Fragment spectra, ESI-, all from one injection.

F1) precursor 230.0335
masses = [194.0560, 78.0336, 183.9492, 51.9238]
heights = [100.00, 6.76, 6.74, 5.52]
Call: C8H9ClN3O3-; most likely C8H10ClN3O3 as [M-H]-. No structure assigned. (p = 0.90). tR 5.9 min.
Fragment ions: 194.0560 C8H8N3O3- (HCl lost)

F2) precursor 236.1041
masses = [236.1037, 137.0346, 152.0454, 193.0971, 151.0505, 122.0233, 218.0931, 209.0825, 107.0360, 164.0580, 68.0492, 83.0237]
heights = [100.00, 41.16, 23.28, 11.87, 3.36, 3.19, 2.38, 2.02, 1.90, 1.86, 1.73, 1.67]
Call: C11H14N3O3-; most likely C11H15N3O3 as [M-H]-. No structure assigned. Likely class: Benzene and substituted derivatives. (p = 0.96). tR 9.7 min.
Ranked candidates for C11H15N3O3 [M-H]-: N'-(4-nitrophenyl)pentanehydrazide, CCCCC(=O)NNc1ccc([N+](=O)[O-])cc1 0.25; CC(C)CC(=O)NNc1ccc([N+](=O)[O-])cc1 (in silico) 0.04; not listed 0.71
Fragment ions: 236.1037 C11H14N3O3- (precursor); 218.0931 C11H12N3O2- (H2O lost); 193.0971 C10H13N2O2- (HNCO lost); 152.0454 C6H6N3O2- (C5H8O lost); 151.0505 C7H7N2O2- (C4H7NO lost); 137.0346 C6H5N2O2- (C5H9NO lost)

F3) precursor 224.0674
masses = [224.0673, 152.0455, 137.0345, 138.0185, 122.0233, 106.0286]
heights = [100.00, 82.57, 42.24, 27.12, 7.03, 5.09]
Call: Composition C9H10N3O4-; not identified further. Likely class: Benzene and substituted derivatives. (p = 1.00). tR 5.6 min.
Fragment ions: 224.0673 C9H10N3O4- (precursor); 152.0455 C6H6N3O2- (C3H4O2 lost); 138.0185 C6H4NO3- (C3H6N2O lost); 137.0345 C6H5N2O2- (C3H5NO2 lost); 122.0233 C6H4NO2-; 106.0286 C6H4NO-

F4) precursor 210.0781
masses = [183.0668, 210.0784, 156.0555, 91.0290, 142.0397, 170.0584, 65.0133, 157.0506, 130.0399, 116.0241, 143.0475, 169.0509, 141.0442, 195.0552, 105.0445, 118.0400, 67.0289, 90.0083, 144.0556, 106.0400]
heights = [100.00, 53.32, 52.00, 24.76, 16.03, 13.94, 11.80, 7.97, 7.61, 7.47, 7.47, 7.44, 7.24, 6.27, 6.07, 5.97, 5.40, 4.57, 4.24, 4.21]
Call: C11H8N5-; most likely C11H9N5 as [M-H]-. No structure assigned. (p = 0.98). tR 10.8 min.
Fragment ions: 210.0784 C11H8N5- (precursor); 183.0668 C10H7N4- (HCN lost); 170.0584 C9H6N4-•; 169.0509 C9H5N4- (C2H3N lost); 157.0506 C8H5N4- (C3H3N lost); 156.0555 C9H6N3- (C2H2N2 lost); 144.0556 C8H6N3- (C3H2N2 lost); 130.0399 C7H4N3- (C4H4N2 lost); 118.0400 C6H4N3- (C5H4N2 lost); 106.0400 C5H4N3-; 105.0445 C6H5N2-; 91.0290 C5H3N2-

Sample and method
Organism or sample type: Homo sapiens
Acquired on: Thermo Q Exactive HF hybrid Orbitrap
Run details: clinical group: no peanut allergy; time: mid-childhood; material: stool; method: reversed phase C18, negative mode, targeted PRM, derivatized SCFA; treatment: control_mid-childhood; chromatography: Reversed phase; Acquity BEH C18 (150 x 2mm, 1.7um)
Study: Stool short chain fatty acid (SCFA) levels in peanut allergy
